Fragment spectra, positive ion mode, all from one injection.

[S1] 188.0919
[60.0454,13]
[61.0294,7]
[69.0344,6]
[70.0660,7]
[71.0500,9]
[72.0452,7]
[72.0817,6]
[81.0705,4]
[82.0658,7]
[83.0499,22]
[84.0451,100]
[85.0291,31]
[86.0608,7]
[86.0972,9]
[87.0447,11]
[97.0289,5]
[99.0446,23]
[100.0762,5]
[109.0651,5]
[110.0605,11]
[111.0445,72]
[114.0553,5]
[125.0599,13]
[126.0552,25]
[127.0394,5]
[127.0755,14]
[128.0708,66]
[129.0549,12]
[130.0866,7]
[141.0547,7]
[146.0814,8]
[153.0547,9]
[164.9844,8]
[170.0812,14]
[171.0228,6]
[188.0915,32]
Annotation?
The ion is C8H14NO4+. Likely class: Organooxygen compounds. Elutes at 1.5 min.
Annotated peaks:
  188.0915 C8H14NO4+ precursor
  170.0812 C8H12NO3+ loss of H2O
  153.0547 C8H9O3+ loss of H2O + NH3
  146.0814 C6H12NO3+ loss of C2H2O
  141.0547 C7H9O3+ loss of CH5NO
  130.0866 C6H12NO2+ loss of C2H2O2
  129.0549 C6H9O3+ loss of C2H5NO
  128.0708 C6H10NO2+ loss of C2H4O2
  127.0755 C7H11O2+ loss of CH3NO2
  127.0394 C6H7O3+ loss of C2H7NO
  126.0552 C6H8NO2+ loss of C2H6O2
  125.0599 C7H9O2+ loss of CH5NO2
  114.0553 C5H8NO2+ loss of C3H6O2
  111.0445 C6H7O2+ loss of C2H7NO2
  110.0605 C6H8NO+ loss of C2H6O3
  109.0651 C7H9O+ loss of CH5NO3
  100.0762 C5H10NO+ loss of C3H4O3
  99.0446 C5H7O2+ loss of C3H7NO2
  97.0289 C5H5O2+ loss of C3H9NO2
  87.0447 C4H7O2+ loss of C4H7NO2
  86.0972 C5H12N+ loss of C3H2O4
  86.0608 C4H8NO+ loss of C4H6O3
  85.0291 C4H5O2+ loss of C4H9NO2
  84.0451 C4H6NO+ loss of C4H8O3
  83.0499 C5H7O+ loss of C3H7NO3
  82.0658 C5H8N+ loss of C3H6O4
  81.0705 C6H9+ loss of C2H5NO4
  72.0817 C4H10N+ loss of C4H4O4
  72.0452 C3H6NO+ loss of C5H8O3
  71.0500 C4H7O+ loss of C4H7NO3
  70.0660 C4H8N+ loss of C4H6O4
  69.0344 C4H5O+ loss of C4H9NO3
  61.0294 C2H5O2+ loss of C6H9NO2
  60.0454 C2H6NO+ loss of C6H8O3

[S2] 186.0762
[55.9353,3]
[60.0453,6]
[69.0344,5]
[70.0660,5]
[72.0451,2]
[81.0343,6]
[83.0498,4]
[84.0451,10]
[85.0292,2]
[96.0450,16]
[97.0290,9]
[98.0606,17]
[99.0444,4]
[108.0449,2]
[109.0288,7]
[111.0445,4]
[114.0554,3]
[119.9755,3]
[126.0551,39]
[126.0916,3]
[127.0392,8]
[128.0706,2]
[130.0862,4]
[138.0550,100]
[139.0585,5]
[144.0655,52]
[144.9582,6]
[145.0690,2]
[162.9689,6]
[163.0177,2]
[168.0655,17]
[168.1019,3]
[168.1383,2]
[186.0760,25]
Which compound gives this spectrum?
The ion is C8H12NO4+. May be an in-source fragment. Elutes at 1.6 min.
Annotated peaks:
  186.0760 C8H12NO4+ precursor
  168.0655 C8H10NO3+ loss of H2O
  144.0655 C6H10NO3+ loss of C2H2O
  138.0550 C7H8NO2+ loss of CH4O2
  130.0862 C6H12NO2+ loss of C2O2
  127.0392 C6H7O3+ loss of C2H5NO
  126.0551 C6H8NO2+ loss of C2H4O2
  111.0445 C6H7O2+ loss of C2H5NO2
  109.0288 C6H5O2+ loss of C2H7NO2
  98.0606 C5H8NO+ loss of C3H4O3
  97.0290 C5H5O2+ loss of C3H7NO2
  96.0450 C5H6NO+ loss of C3H6O3
  84.0451 C4H6NO+ loss of C4H6O3
  81.0343 C5H5O+ loss of C3H7NO3
  70.0660 C4H8N+ loss of C4H4O4
  69.0344 C4H5O+ loss of C4H7NO3
  60.0453 C2H6NO+ loss of C6H6O3

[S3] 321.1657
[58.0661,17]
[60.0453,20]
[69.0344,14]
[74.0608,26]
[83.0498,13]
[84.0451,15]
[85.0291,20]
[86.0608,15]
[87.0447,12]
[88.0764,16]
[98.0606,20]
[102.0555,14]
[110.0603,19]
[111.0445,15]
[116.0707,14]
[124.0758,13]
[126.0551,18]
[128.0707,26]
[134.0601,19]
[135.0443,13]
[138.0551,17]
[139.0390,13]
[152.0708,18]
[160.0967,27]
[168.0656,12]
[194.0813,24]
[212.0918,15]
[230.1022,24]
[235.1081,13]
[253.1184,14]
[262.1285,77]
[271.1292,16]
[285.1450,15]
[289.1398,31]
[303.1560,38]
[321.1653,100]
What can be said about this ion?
Likely formula C13H24N2O7 ([M+H]+, ion C13H25N2O7+). Elutes at 1.6 min.
Annotated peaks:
  321.1653 C13H25N2O7+ precursor
  303.1560 C13H23N2O6+ loss of H2O
  289.1398 C12H21N2O6+ loss of CH4O
  285.1450 C13H21N2O5+ loss of 2 H2O
  271.1292 C12H19N2O5+ loss of CH6O2
  262.1285 C11H20NO6+ loss of C2H5NO
  253.1184 C12H17N2O4+ loss of CH8O3
  235.1081 C12H15N2O3+ loss of CH10O4
  230.1022 C10H16NO5+ loss of C3H9NO2
  212.0918 C10H14NO4+ loss of C3H11NO3
  194.0813 C10H12NO3+ loss of C3H13NO4
  168.0656 C8H10NO3+ loss of C5H15NO4
  160.0967 C7H14NO3+ loss of C6H11NO4
  152.0708 C8H10NO2+ loss of C5H15NO5
  139.0390 C7H7O3+ loss of C6H18N2O4
  138.0551 C7H8NO2+ loss of C6H17NO5
  135.0443 C8H7O2+ loss of C5H18N2O5
  134.0601 C8H8NO+ loss of C5H17NO6
  128.0707 C6H10NO2+ loss of C7H15NO5
  126.0551 C6H8NO2+ loss of C7H17NO5
  124.0758 C7H10NO+ loss of C6H15NO6
  116.0707 C5H10NO2+
  111.0445 C6H7O2+
  110.0603 C6H8NO+
  102.0555 C4H8NO2+
  98.0606 C5H8NO+
  88.0764 C4H10NO+
  87.0447 C4H7O2+
  86.0608 C4H8NO+
  85.0291 C4H5O2+
  84.0451 C4H6NO+
  83.0498 C5H7O+
  74.0608 C3H8NO+
  69.0344 C4H5O+
  60.0453 C2H6NO+
  58.0661 C3H8N+

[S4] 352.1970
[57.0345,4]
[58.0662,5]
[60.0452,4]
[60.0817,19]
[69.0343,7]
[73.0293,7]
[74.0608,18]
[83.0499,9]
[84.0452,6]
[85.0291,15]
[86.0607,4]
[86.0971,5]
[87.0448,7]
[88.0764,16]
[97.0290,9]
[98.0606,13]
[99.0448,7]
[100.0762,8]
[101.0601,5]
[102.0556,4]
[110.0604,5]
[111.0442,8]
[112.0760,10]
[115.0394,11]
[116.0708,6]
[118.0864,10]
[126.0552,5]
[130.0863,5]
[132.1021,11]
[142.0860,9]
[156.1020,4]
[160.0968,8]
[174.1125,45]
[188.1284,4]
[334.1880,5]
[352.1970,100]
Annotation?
Likely formula C15H29NO8 ([M+H]+, ion C15H30NO8+). Elutes at 1.6 min.
Annotated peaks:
  352.1970 C15H30NO8+ precursor
  334.1880 C15H28NO7+ loss of H2O
  188.1284 C9H18NO3+ loss of C6H12O5
  174.1125 C8H16NO3+ loss of C7H14O5
  160.0968 C7H14NO3+ loss of C8H16O5
  156.1020 C8H14NO2+ loss of C7H16O6
  142.0860 C7H12NO2+
  132.1021 C6H14NO2+
  130.0863 C6H12NO2+
  126.0552 C6H8NO2+
  118.0864 C5H12NO2+
  116.0708 C5H10NO2+
  115.0394 C5H7O3+
  112.0760 C6H10NO+
  111.0442 C6H7O2+
  110.0604 C6H8NO+
  102.0556 C4H8NO2+
  101.0601 C5H9O2+
  100.0762 C5H10NO+
  99.0448 C5H7O2+
  98.0606 C5H8NO+
  97.0290 C5H5O2+
  88.0764 C4H10NO+
  87.0448 C4H7O2+
  86.0971 C5H12N+
  86.0607 C4H8NO+
  85.0291 C4H5O2+
  84.0452 C4H6NO+
  83.0499 C5H7O+
  74.0608 C3H8NO+
  73.0293 C3H5O2+
  69.0343 C4H5O+
  60.0817 C3H10N+
  60.0452 C2H6NO+
  58.0662 C3H8N+
  57.0345 C3H5O+

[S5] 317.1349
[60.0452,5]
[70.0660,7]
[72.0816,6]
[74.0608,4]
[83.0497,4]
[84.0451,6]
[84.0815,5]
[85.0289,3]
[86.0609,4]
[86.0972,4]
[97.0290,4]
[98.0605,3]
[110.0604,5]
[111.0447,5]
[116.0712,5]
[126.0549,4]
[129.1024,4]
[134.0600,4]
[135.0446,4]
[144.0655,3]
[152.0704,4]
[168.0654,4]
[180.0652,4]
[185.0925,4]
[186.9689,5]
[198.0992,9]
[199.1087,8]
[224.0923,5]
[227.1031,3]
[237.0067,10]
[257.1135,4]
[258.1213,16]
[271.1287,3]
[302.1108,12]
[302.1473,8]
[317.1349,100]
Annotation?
Likely formula C13H20N2O7 ([M+H]+, ion C13H21N2O7+). Elutes at 1.6 min.
Annotated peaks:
  317.1349 C13H21N2O7+ precursor
  302.1108 C12H18N2O7+•
  258.1213 C11H18N2O5+•
  257.1135 C11H17N2O5+ loss of C2H4O2
  227.1031 C10H15N2O4+ loss of C3H6O3
  224.0923 C11H14NO4+ loss of C2H7NO3
  199.1087 C9H15N2O3+ loss of C4H6O4
  185.0925 C8H13N2O3+ loss of C5H8O4
  180.0652 C9H10NO3+ loss of C4H11NO4
  168.0654 C8H10NO3+ loss of C5H11NO4
  152.0704 C8H10NO2+ loss of C5H11NO5
  144.0655 C6H10NO3+ loss of C7H11NO4
  135.0446 C8H7O2+ loss of C5H14N2O5
  134.0600 C8H8NO+ loss of C5H13NO6
  129.1024 C6H13N2O+ loss of C7H8O6
  126.0549 C6H8NO2+ loss of C7H13NO5
  116.0712 C5H10NO2+
  111.0447 C6H7O2+
  110.0604 C6H8NO+
  98.0605 C5H8NO+
  97.0290 C5H5O2+
  86.0972 C5H12N+
  86.0609 C4H8NO+
  85.0289 C4H5O2+
  84.0815 C5H10N+
  84.0451 C4H6NO+
  83.0497 C5H7O+
  74.0608 C3H8NO+
  72.0816 C4H10N+
  70.0660 C4H8N+
  60.0452 C2H6NO+

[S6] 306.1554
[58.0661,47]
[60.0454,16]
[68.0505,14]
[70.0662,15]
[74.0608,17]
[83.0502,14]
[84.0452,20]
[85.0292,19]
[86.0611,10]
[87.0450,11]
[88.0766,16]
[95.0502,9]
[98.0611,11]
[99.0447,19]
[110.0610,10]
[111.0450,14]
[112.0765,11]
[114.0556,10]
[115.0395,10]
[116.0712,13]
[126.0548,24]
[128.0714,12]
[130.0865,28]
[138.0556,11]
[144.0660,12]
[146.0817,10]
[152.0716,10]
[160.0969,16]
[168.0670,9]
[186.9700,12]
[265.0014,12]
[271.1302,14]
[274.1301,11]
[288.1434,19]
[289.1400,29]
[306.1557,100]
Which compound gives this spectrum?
The ion is C13H24NO7+. Elutes at 1.6 min.
Annotated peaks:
  306.1557 C13H24NO7+ precursor
  274.1301 C12H20NO6+ loss of CH4O
  168.0670 C8H10NO3+ loss of C5H14O4
  160.0969 C7H14NO3+ loss of C6H10O4
  152.0716 C8H10NO2+ loss of C5H14O5
  146.0817 C6H12NO3+ loss of C7H12O4
  144.0660 C6H10NO3+ loss of C7H14O4
  138.0556 C7H8NO2+ loss of C6H16O5
  130.0865 C6H12NO2+ loss of C7H12O5
  128.0714 C6H10NO2+ loss of C7H14O5
  126.0548 C6H8NO2+ loss of C7H16O5
  116.0712 C5H10NO2+ loss of C8H14O5
  115.0395 C5H7O3+ loss of C8H17NO4
  114.0556 C5H8NO2+ loss of C8H16O5
  112.0765 C6H10NO+ loss of C7H14O6
  111.0450 C6H7O2+ loss of C7H17NO5
  110.0610 C6H8NO+ loss of C7H16O6
  99.0447 C5H7O2+
  98.0611 C5H8NO+
  95.0502 C6H7O+
  88.0766 C4H10NO+
  87.0450 C4H7O2+
  86.0611 C4H8NO+
  85.0292 C4H5O2+
  84.0452 C4H6NO+
  83.0502 C5H7O+
  74.0608 C3H8NO+
  70.0662 C4H8N+
  68.0505 C4H6N+
  60.0454 C2H6NO+
  58.0661 C3H8N+

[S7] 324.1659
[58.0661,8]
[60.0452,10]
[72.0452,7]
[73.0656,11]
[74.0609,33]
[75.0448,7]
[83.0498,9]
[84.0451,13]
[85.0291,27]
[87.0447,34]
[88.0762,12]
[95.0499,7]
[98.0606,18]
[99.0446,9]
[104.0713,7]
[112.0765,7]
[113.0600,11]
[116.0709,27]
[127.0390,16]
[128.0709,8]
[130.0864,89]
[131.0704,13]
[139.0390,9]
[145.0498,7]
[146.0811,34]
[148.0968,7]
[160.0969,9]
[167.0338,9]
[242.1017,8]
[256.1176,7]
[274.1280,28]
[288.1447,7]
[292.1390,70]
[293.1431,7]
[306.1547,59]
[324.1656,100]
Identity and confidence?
The ion is C13H26NO8+. Elutes at 1.6 min.
Annotated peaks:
  324.1656 C13H26NO8+ precursor
  306.1547 C13H24NO7+ loss of H2O
  292.1390 C12H22NO7+ loss of CH4O
  288.1447 C13H22NO6+ loss of 2 H2O
  167.0338 C8H7O4+ loss of C5H19NO4
  160.0969 C7H14NO3+ loss of C6H12O5
  148.0968 C6H14NO3+ loss of C7H12O5
  146.0811 C6H12NO3+ loss of C7H14O5
  145.0498 C6H9O4+ loss of C7H17NO4
  139.0390 C7H7O3+ loss of C6H19NO5
  131.0704 C6H11O3+ loss of C7H15NO5
  130.0864 C6H12NO2+ loss of C7H14O6
  128.0709 C6H10NO2+ loss of C7H16O6
  127.0390 C6H7O3+ loss of C7H19NO5
  116.0709 C5H10NO2+
  113.0600 C6H9O2+
  112.0765 C6H10NO+
  104.0713 C4H10NO2+
  99.0446 C5H7O2+
  98.0606 C5H8NO+
  95.0499 C6H7O+
  88.0762 C4H10NO+
  87.0447 C4H7O2+
  85.0291 C4H5O2+
  84.0451 C4H6NO+
  83.0498 C5H7O+
  75.0448 C3H7O2+
  74.0609 C3H8NO+
  73.0656 C4H9O+
  72.0452 C3H6NO+
  60.0452 C2H6NO+
  58.0661 C3H8N+

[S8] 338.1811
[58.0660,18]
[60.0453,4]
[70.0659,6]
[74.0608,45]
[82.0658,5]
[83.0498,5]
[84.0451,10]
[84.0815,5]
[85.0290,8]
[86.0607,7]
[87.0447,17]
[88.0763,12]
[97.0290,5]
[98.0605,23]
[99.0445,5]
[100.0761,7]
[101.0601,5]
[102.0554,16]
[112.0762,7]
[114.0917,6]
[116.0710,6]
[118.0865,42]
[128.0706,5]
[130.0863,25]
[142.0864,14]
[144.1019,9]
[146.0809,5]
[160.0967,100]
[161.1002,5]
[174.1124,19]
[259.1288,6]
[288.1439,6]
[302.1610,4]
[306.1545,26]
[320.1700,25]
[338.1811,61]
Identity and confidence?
Likely formula C14H27NO8 ([M+H]+, ion C14H28NO8+). Elutes at 1.7 min.
Annotated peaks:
  338.1811 C14H28NO8+ precursor
  302.1610 C14H24NO6+ loss of 2 H2O
  174.1124 C8H16NO3+ loss of C6H12O5
  160.0967 C7H14NO3+ loss of C7H14O5
  146.0809 C6H12NO3+ loss of C8H16O5
  144.1019 C7H14NO2+ loss of C7H14O6
  142.0864 C7H12NO2+ loss of C7H16O6
  130.0863 C6H12NO2+
  128.0706 C6H10NO2+
  118.0865 C5H12NO2+
  116.0710 C5H10NO2+
  114.0917 C6H12NO+
  112.0762 C6H10NO+
  102.0554 C4H8NO2+
  101.0601 C5H9O2+
  100.0761 C5H10NO+
  99.0445 C5H7O2+
  98.0605 C5H8NO+
  97.0290 C5H5O2+
  88.0763 C4H10NO+
  87.0447 C4H7O2+
  86.0607 C4H8NO+
  85.0290 C4H5O2+
  84.0815 C5H10N+
  84.0451 C4H6NO+
  83.0498 C5H7O+
  82.0658 C5H8N+
  74.0608 C3H8NO+
  70.0659 C4H8N+
  60.0453 C2H6NO+
  58.0660 C3H8N+

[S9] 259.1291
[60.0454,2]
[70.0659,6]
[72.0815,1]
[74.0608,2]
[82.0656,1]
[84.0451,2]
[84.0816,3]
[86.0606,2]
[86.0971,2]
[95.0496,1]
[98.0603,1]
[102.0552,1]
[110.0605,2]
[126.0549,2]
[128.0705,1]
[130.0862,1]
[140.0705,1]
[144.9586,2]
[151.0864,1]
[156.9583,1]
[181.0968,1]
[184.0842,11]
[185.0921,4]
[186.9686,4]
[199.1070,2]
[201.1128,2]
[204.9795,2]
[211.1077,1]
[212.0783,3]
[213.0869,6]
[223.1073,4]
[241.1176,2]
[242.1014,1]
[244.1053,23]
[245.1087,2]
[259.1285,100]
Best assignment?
The ion is C11H19N2O5+. Elutes at 1.7 min.
Annotated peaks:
  259.1285 C11H19N2O5+ precursor
  244.1053 C10H16N2O5+•
  213.0869 C9H13N2O4+ loss of C2H6O
  211.1077 C10H15N2O3+ loss of CH4O2
  201.1128 C10H17O4+ loss of CH2N2O
  185.0921 C8H13N2O3+ loss of C3H6O2
  184.0842 C8H12N2O3+•
  181.0968 C9H13N2O2+ loss of C2H6O3
  151.0864 C8H11N2O+ loss of C3H8O4
  140.0705 C7H10NO2+ loss of C4H9NO3
  130.0862 C6H12NO2+ loss of C5H7NO3
  128.0705 C6H10NO2+ loss of C5H9NO3
  126.0549 C6H8NO2+ loss of C5H11NO3
  110.0605 C6H8NO+ loss of C5H11NO4
  102.0552 C4H8NO2+ loss of C7H11NO3
  98.0603 C5H8NO+ loss of C6H11NO4
  95.0496 C6H7O+ loss of C5H12N2O4
  86.0971 C5H12N+ loss of C6H7NO5
  86.0606 C4H8NO+ loss of C7H11NO4
  84.0816 C5H10N+ loss of C6H9NO5
  84.0451 C4H6NO+ loss of C7H13NO4
  82.0656 C5H8N+ loss of C6H11NO5
  74.0608 C3H8NO+ loss of C8H11NO4
  72.0815 C4H10N+ loss of C7H9NO5
  70.0659 C4H8N+ loss of C7H11NO5
  60.0454 C2H6NO+ loss of C9H13NO4

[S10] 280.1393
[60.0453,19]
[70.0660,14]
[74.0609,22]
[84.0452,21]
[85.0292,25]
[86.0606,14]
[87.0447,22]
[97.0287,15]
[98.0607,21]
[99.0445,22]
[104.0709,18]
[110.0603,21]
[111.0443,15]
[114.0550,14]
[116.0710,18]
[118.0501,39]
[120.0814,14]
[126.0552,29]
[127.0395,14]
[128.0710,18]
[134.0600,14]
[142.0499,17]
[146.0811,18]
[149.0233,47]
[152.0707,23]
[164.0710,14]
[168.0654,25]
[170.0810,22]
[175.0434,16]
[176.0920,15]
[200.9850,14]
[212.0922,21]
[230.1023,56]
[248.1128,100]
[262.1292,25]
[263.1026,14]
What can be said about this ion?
Likely formula C11H21NO7 ([M+H]+, ion C11H22NO7+). Elutes at 1.7 min.
Annotated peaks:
  262.1292 C11H20NO6+ loss of H2O
  248.1128 C10H18NO6+ loss of CH4O
  230.1023 C10H16NO5+ loss of CH6O2
  212.0922 C10H14NO4+ loss of CH8O3
  176.0920 C7H14NO4+ loss of C4H8O3
  170.0810 C8H12NO3+ loss of C3H10O4
  168.0654 C8H10NO3+ loss of C3H12O4
  164.0710 C9H10NO2+ loss of C2H12O5
  152.0707 C8H10NO2+ loss of C3H12O5
  149.0233 C8H5O3+ loss of C3H17NO4
  146.0811 C6H12NO3+ loss of C5H10O4
  142.0499 C6H8NO3+ loss of C5H14O4
  134.0600 C8H8NO+ loss of C3H14O6
  128.0710 C6H10NO2+ loss of C5H12O5
  127.0395 C6H7O3+ loss of C5H15NO4
  126.0552 C6H8NO2+ loss of C5H14O5
  120.0814 C8H10N+ loss of C3H12O7
  118.0501 C4H8NO3+ loss of C7H14O4
  116.0710 C5H10NO2+ loss of C6H12O5
  114.0550 C5H8NO2+ loss of C6H14O5
  111.0443 C6H7O2+ loss of C5H15NO5
  110.0603 C6H8NO+ loss of C5H14O6
  104.0709 C4H10NO2+ loss of C7H12O5
  99.0445 C5H7O2+ loss of C6H15NO5
  98.0607 C5H8NO+ loss of C6H14O6
  97.0287 C5H5O2+ loss of C6H17NO5
  87.0447 C4H7O2+ loss of C7H15NO5
  86.0606 C4H8NO+ loss of C7H14O6
  85.0292 C4H5O2+ loss of C7H17NO5
  84.0452 C4H6NO+ loss of C7H16O6
  74.0609 C3H8NO+
  70.0660 C4H8N+
  60.0453 C2H6NO+

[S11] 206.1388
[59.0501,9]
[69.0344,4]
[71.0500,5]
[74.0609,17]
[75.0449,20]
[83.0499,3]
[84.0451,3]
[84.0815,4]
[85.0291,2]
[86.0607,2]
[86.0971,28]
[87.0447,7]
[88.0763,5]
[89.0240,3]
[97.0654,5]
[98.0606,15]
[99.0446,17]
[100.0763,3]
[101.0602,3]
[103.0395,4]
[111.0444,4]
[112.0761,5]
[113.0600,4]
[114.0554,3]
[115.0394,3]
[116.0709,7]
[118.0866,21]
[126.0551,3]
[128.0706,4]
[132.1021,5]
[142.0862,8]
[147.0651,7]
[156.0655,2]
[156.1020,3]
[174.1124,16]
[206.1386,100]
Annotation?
The ion is C9H20NO4+. Elutes at 1.7 min.
Annotated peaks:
  206.1386 C9H20NO4+ precursor
  174.1124 C8H16NO3+ loss of CH4O
  156.1020 C8H14NO2+ loss of CH6O2
  147.0651 C6H11O4+ loss of C3H9N
  142.0862 C7H12NO2+ loss of C2H8O2
  132.1021 C6H14NO2+ loss of C3H6O2
  128.0706 C6H10NO2+ loss of C3H10O2
  126.0551 C6H8NO2+ loss of C3H12O2
  118.0866 C5H12NO2+ loss of C4H8O2
  116.0709 C5H10NO2+ loss of C4H10O2
  113.0600 C6H9O2+ loss of C3H11NO2
  112.0761 C6H10NO+ loss of C3H10O3
  111.0444 C6H7O2+ loss of C3H13NO2
  103.0395 C4H7O3+ loss of C5H13NO
  101.0602 C5H9O2+ loss of C4H11NO2
  100.0763 C5H10NO+ loss of C4H10O3
  99.0446 C5H7O2+ loss of C4H13NO2
  98.0606 C5H8NO+ loss of C4H12O3
  97.0654 C6H9O+ loss of C3H11NO3
  89.0240 C3H5O3+ loss of C6H15NO
  88.0763 C4H10NO+ loss of C5H10O3
  87.0447 C4H7O2+ loss of C5H13NO2
  86.0971 C5H12N+ loss of C4H8O4
  86.0607 C4H8NO+ loss of C5H12O3
  85.0291 C4H5O2+ loss of C5H15NO2
  84.0815 C5H10N+ loss of C4H10O4
  84.0451 C4H6NO+ loss of C5H14O3
  83.0499 C5H7O+ loss of C4H13NO3
  75.0449 C3H7O2+ loss of C6H13NO2
  74.0609 C3H8NO+ loss of C6H12O3
  71.0500 C4H7O+ loss of C5H13NO3
  69.0344 C4H5O+ loss of C5H15NO3
  59.0501 C3H7O+ loss of C6H13NO3

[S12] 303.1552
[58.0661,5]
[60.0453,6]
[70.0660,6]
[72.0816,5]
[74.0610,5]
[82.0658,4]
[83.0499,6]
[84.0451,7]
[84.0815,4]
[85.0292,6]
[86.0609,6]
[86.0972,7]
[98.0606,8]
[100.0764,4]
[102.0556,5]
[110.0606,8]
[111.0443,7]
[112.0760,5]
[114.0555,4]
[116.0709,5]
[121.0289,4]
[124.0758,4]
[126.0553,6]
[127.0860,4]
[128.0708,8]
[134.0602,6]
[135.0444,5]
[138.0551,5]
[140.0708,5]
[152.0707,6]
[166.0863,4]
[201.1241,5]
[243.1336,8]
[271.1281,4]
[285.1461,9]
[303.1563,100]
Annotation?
The ion is C13H23N2O6+. Elutes at 1.8 min.
Annotated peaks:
  303.1563 C13H23N2O6+ precursor
  285.1461 C13H21N2O5+ loss of H2O
  201.1241 C9H17N2O3+ loss of C4H6O3
  166.0863 C9H12NO2+ loss of C4H11NO4
  152.0707 C8H10NO2+ loss of C5H13NO4
  140.0708 C7H10NO2+ loss of C6H13NO4
  138.0551 C7H8NO2+ loss of C6H15NO4
  135.0444 C8H7O2+ loss of C5H16N2O4
  134.0602 C8H8NO+ loss of C5H15NO5
  128.0708 C6H10NO2+ loss of C7H13NO4
  127.0860 C6H11N2O+ loss of C7H12O5
  126.0553 C6H8NO2+ loss of C7H15NO4
  124.0758 C7H10NO+ loss of C6H13NO5
  121.0289 C7H5O2+ loss of C6H18N2O4
  116.0709 C5H10NO2+ loss of C8H13NO4
  114.0555 C5H8NO2+ loss of C8H15NO4
  112.0760 C6H10NO+ loss of C7H13NO5
  111.0443 C6H7O2+ loss of C7H16N2O4
  110.0606 C6H8NO+ loss of C7H15NO5
  102.0556 C4H8NO2+
  100.0764 C5H10NO+
  98.0606 C5H8NO+
  86.0972 C5H12N+
  86.0609 C4H8NO+
  85.0292 C4H5O2+
  84.0815 C5H10N+
  84.0451 C4H6NO+
  83.0499 C5H7O+
  82.0658 C5H8N+
  74.0610 C3H8NO+
  72.0816 C4H10N+
  70.0660 C4H8N+
  60.0453 C2H6NO+
  58.0661 C3H8N+

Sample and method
Source given for the study: environmental samples
Preparation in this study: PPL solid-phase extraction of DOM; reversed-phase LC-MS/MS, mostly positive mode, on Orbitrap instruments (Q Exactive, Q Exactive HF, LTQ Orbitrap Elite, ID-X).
Extract: PPL solid-phase extraction
Method: laboratory 12
Material: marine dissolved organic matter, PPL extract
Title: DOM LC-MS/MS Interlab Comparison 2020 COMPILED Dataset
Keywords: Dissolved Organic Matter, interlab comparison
